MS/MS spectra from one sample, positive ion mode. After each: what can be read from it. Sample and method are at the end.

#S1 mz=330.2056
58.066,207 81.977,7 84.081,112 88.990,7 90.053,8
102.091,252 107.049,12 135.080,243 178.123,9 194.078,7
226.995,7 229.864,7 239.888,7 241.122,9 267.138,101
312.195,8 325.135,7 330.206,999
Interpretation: Ion C20H28NO3+, likely [M+H]+ of C20H27NO3; structure open. Class: Benzene and substituted derivatives. Eluted at 0.4 min.
Structure candidates for C20H27NO3 [M+H]+, most likely first: CN(C)CC(O)COc1ccc(C(C)(C)c2ccc(O)cc2)cc1, p=0.48 | COc1cccc(CCc2ccccc2OCC(O)CN(C)C)c1, p=0.20 | none of these, p=0.32
Annotated peaks: m/z 330.206 C20H28NO3+ precursor | m/z 267.138 C18H19O2+ (C2H9NO lost) | m/z 135.080 C9H11O+ | m/z 107.049 C7H7O+ | m/z 102.091 C5H12NO+ | m/z 84.081 C5H10N+ | m/z 58.066 C3H8N+

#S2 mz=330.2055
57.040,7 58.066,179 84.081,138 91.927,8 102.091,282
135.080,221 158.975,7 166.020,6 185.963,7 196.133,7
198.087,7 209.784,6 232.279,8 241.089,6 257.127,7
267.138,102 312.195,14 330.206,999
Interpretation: Ion C20H28NO3+, likely [M+H]+ of C20H27NO3; structure open. Class: Benzene and substituted derivatives. Eluted at 0.5 min.
Structure candidates for C20H27NO3 [M+H]+, most likely first: CN(C)CC(O)COc1ccc(C(C)(C)c2ccc(O)cc2)cc1, p=0.48 | COc1cccc(CCc2ccccc2OCC(O)CN(C)C)c1, p=0.20 | none of these, p=0.32
Annotated peaks: m/z 330.206 C20H28NO3+ precursor | m/z 312.195 C20H26NO2+ (H2O lost) | m/z 267.138 C18H19O2+ (C2H9NO lost) | m/z 135.080 C9H11O+ | m/z 102.091 C5H12NO+ | m/z 84.081 C5H10N+ | m/z 58.066 C3H8N+

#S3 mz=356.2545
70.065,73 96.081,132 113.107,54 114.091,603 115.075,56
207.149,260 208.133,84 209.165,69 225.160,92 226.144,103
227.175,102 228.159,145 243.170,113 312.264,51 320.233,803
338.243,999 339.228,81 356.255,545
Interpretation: Ion C18H34N3O4+, likely [M+H]+ of C18H33N3O4; structure open. Eluted at 2.0 min.
Annotated peaks: m/z 356.255 C18H34N3O4+ precursor | m/z 339.228 C18H31N2O4+ (NH3 lost) | m/z 338.243 C18H32N3O3+ (H2O lost) | m/z 320.233 C18H30N3O2+ (2 H2O lost) | m/z 312.264 C17H34N3O2+ (CO2 lost) | m/z 243.170 C12H23N2O3+ | m/z 228.159 C12H22NO3+ | m/z 227.175 C12H23N2O2+ | m/z 226.144 C12H20NO3+ | m/z 225.160 C12H21N2O2+ | m/z 209.165 C12H21N2O+ | m/z 208.133 C12H18NO2+ | m/z 207.149 C12H19N2O+ | m/z 115.075 C6H11O2+ | m/z 114.091 C6H12NO+ | m/z 113.107 C6H13N2+ | m/z 96.081 C6H10N+ | m/z 70.065 C4H8N+

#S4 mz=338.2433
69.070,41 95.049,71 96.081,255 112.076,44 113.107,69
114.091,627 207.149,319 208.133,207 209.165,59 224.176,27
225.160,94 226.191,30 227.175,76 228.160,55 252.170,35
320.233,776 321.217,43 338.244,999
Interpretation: Composition C18H32N3O3+; not identified further. May be an in-source fragment of S3. Eluted at 2.0 min.
Annotated peaks: m/z 338.244 C18H32N3O3+ precursor | m/z 321.217 C18H29N2O3+ (NH3 lost) | m/z 320.233 C18H30N3O2+ (H2O lost) | m/z 252.170 C13H22N3O2+ (C5H10O lost) | m/z 228.160 C12H22NO3+ | m/z 227.175 C12H23N2O2+ | m/z 225.160 C12H21N2O2+ | m/z 209.165 C12H21N2O+ | m/z 208.133 C12H18NO2+ | m/z 207.149 C12H19N2O+ | m/z 114.091 C6H12NO+ | m/z 113.107 C6H13N2+ | m/z 112.076 C6H10NO+ | m/z 96.081 C6H10N+ | m/z 95.049 C6H7O+ | m/z 69.070 C5H9+

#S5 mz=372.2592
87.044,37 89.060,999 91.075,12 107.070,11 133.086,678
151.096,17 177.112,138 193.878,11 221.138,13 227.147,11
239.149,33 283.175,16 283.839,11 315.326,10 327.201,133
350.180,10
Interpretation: Ion C16H38NO8+, likely [M+NH4]+ of C16H34O8; structure open. Eluted at 2.3 min.
Structure candidates for C16H34O8 [M+NH4]+, most likely first: CCOCCOCCOCCOCCOCCOCCOCCO, p=0.20 | none of these, p=0.80
Annotated peaks: m/z 327.201 C14H31O8+ (C2H7N lost) | m/z 177.112 C8H17O4+ | m/z 133.086 C6H13O3+ | m/z 89.060 C4H9O2+

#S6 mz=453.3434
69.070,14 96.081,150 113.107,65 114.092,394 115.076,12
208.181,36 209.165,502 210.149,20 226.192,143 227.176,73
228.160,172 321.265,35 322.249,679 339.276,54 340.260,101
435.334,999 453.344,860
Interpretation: Composition C24H45N4O4+; not identified further. Class: Lactams. Eluted at 3.3 min.
Annotated peaks: m/z 453.344 C24H45N4O4+ precursor | m/z 435.334 C24H43N4O3+ (H2O lost) | m/z 340.260 C18H34N3O3+ | m/z 339.276 C18H35N4O2+ | m/z 322.249 C18H32N3O2+ | m/z 228.160 C12H22NO3+ | m/z 227.176 C12H23N2O2+ | m/z 226.192 C12H24N3O+ | m/z 209.165 C12H21N2O+ | m/z 114.092 C6H12NO+ | m/z 113.107 C6H13N2+ | m/z 96.081 C6H10N+

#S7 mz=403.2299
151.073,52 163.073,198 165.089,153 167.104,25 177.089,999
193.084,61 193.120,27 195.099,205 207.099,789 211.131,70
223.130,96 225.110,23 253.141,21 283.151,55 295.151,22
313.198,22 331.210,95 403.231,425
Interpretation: Ion C16H31N6O6+; neutral C16H30N6O6, RDBE 5; structure open. Eluted at 4.9 min.
Annotated peaks: m/z 403.231 C16H31N6O6+ precursor | m/z 331.210 C13H27N6O4+ (C3H4O2 lost) | m/z 283.151 C11H19N6O3+ | m/z 223.130 C9H15N6O+ | m/z 211.131 C8H15N6O+ | m/z 195.099 C7H11N6O+ | m/z 193.084 C7H9N6O+ | m/z 165.089 C6H9N6+ | m/z 163.073 C6H7N6+

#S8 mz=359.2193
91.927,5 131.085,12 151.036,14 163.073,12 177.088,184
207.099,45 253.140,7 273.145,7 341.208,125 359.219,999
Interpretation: Ion C20H32NaO4+, likely [M+Na]+ of C20H32O4; structure open. Eluted at 8.4 min.
Annotated peaks: m/z 359.219 C20H32NaO4+ precursor | m/z 341.208 C20H30NaO3+ (H2O lost) | m/z 163.073 C8H12NaO2+ | m/z 151.036 C6H8NaO3+ | m/z 131.085 C10H11+

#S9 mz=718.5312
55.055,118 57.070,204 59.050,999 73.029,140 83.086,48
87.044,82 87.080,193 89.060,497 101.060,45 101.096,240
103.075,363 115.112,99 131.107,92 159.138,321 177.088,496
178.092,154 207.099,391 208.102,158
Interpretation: Ion C35H76NO13+, likely [M+NH4]+ of C35H72O13; structure open. Eluted at 8.7 min.
Annotated peaks: m/z 159.138 C9H19O2+ | m/z 131.107 C7H15O2+ | m/z 115.112 C7H15O+ | m/z 103.075 C5H11O2+ | m/z 101.096 C6H13O+ | m/z 101.060 C5H9O2+ | m/z 89.060 C4H9O2+ | m/z 87.080 C5H11O+ | m/z 87.044 C4H7O2+ | m/z 83.086 C6H11+ | m/z 73.029 C3H5O2+ | m/z 59.050 C3H7O+ | m/z 57.070 C4H9+ | m/z 55.055 C4H7+

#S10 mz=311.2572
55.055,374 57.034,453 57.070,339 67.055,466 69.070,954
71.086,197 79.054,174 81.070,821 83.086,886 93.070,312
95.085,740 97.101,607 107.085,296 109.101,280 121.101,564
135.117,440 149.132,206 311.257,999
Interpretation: Composition C19H35O3+; not identified further. Class: Glycerolipids. Eluted at 9.0 min.
Annotated peaks: m/z 311.257 C19H35O3+ precursor | m/z 149.132 C11H17+ | m/z 135.117 C10H15+ | m/z 121.101 C9H13+ | m/z 109.101 C8H13+ | m/z 107.085 C8H11+ | m/z 97.101 C7H13+ | m/z 95.085 C7H11+ | m/z 93.070 C7H9+ | m/z 83.086 C6H11+ | m/z 81.070 C6H9+ | m/z 79.054 C6H7+ | m/z 71.086 C5H11+ | m/z 69.070 C5H9+ | m/z 67.055 C5H7+ | m/z 57.070 C4H9+ | m/z 57.034 C3H5O+ | m/z 55.055 C4H7+

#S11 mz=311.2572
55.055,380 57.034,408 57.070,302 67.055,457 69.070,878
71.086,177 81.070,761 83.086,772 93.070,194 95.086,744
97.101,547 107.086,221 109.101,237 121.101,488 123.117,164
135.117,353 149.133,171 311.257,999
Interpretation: Composition C19H35O3+; not identified further. Eluted at 9.1 min.
Annotated peaks: m/z 311.257 C19H35O3+ precursor | m/z 149.133 C11H17+ | m/z 135.117 C10H15+ | m/z 123.117 C9H15+ | m/z 121.101 C9H13+ | m/z 109.101 C8H13+ | m/z 107.086 C8H11+ | m/z 97.101 C7H13+ | m/z 95.086 C7H11+ | m/z 93.070 C7H9+ | m/z 83.086 C6H11+ | m/z 81.070 C6H9+ | m/z 71.086 C5H11+ | m/z 69.070 C5H9+ | m/z 67.055 C5H7+ | m/z 57.070 C4H9+ | m/z 57.034 C3H5O+ | m/z 55.055 C4H7+

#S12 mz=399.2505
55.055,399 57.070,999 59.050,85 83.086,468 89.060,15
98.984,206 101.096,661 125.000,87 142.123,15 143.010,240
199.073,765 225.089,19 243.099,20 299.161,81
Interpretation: [M+H]+, C18H39O7P, CCCCOCCOP(=O)(OCCOCCCC)OCCOCCCC, Tri(butoxyethyl)phosphate [level 2] Isomers are not excluded. Eluted at 9.4 min.
Annotated peaks: m/z 299.161 C12H28O6P+ | m/z 243.099 C8H20O6P+ | m/z 225.089 C8H18O5P+ | m/z 199.073 C6H16O5P+ | m/z 143.010 C2H8O5P+ | m/z 125.000 C2H6O4P+ | m/z 101.096 C6H13O+ | m/z 98.984 H4O4P+ | m/z 89.060 C4H9O2+ | m/z 83.086 C6H11+ | m/z 59.050 C3H7O+ | m/z 57.070 C4H9+ | m/z 55.055 C4H7+

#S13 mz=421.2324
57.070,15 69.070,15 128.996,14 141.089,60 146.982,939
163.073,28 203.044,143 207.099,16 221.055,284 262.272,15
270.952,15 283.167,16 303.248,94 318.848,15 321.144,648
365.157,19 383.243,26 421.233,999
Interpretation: Ion C18H39NaO7P+, likely [M+Na]+ of C18H39O7P; structure open. Eluted at 9.5 min.
Structure candidates for C18H39O7P [M+Na]+, most likely first: Tri(butoxyethyl)phosphate, CCCCOCCOP(=O)(OCCOCCCC)OCCOCCCC, p=0.17 | none of these, p=0.83
Annotated peaks: m/z 421.233 C18H39NaO7P+ precursor | m/z 321.144 C12H27NaO6P+ | m/z 221.055 C6H15NaO5P+ | m/z 203.044 C6H13NaO4P+ | m/z 146.982 C2H5NaO4P+ | m/z 141.089 C6H14NaO2+

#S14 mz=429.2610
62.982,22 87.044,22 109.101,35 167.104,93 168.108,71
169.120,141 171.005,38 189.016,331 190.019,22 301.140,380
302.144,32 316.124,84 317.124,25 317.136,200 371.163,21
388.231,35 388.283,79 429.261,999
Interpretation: Ion C24H38NaO5+, likely [M+Na]+ of C24H38O5; structure open. Eluted at 10.2 min.
Annotated peaks: m/z 429.261 C24H38NaO5+ precursor | m/z 317.136 C16H22NaO5+ | m/z 301.140 C16H22NaO4+ | m/z 189.016 C8H6NaO4+ | m/z 169.120 C8H18NaO2+ | m/z 167.104 C8H16NaO2+ | m/z 109.101 C8H13+ | m/z 87.044 C4H7O2+

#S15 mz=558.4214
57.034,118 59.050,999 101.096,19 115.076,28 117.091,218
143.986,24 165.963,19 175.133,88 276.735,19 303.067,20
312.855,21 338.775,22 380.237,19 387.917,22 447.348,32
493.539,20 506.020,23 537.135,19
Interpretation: C27H56O10, seen as [M+NH4]+; assigned to PPG (9), CC(O)COC(C)COC(C)COC(C)COC(C)COC(C)COC(C)COC(C)COC(C)CO. Class: Organooxygen compounds. Eluted at 11.5 min.
Structure candidates for C27H56O10 [M+NH4]+, most likely first: PPG (9), CC(O)COC(C)COC(C)COC(C)COC(C)COC(C)COC(C)COC(C)COC(C)CO, p=0.94 | none of these, p=0.06
Annotated peaks: m/z 175.133 C9H19O3+ | m/z 117.091 C6H13O2+ | m/z 59.050 C3H7O+ | m/z 57.034 C3H5O+

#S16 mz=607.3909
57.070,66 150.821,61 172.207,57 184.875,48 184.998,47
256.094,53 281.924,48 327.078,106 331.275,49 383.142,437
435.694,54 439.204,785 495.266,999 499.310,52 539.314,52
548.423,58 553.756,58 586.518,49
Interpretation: Ion C38H56O4P+, likely [M+H]+ of C38H55O4P; structure open. Class: Organic phosphoric acids and derivatives. Eluted at 12.5 min.
Structure candidates for C38H55O4P [M+H]+, most likely first: CC(C)(C)c1ccc(OP(=O)(Oc2ccc(C(C)(C)C)cc2C(C)(C)C)Oc2ccc(C(C)(C)C)cc2C(C)(C)C)cc1 (in silico), p=0.16 | (2-tert-butylphenyl) bis(2,4-ditert-butylphenyl) phosphate, CC(C)(C)c1ccc(OP(=O)(Oc2ccccc2C(C)(C)C)Oc2ccc(C(C)(C)C)cc2C(C)(C)C)c(C(C)(C)C)c1, p=0.05 | none of these, p=0.79
Annotated peaks: m/z 495.266 C30H40O4P+ | m/z 439.204 C26H32O4P+ | m/z 383.142 C22H24O4P+ | m/z 184.998 C7H6O4P+ | m/z 57.070 C4H9+

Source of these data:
Sample origin: Methanobacterium
Acquired on: Q-Exactive
Method: Q-Exactive, MS2 high resolution
Treatment: unlabelled
Project: Methanobacter - Natural Product screen
MassIVE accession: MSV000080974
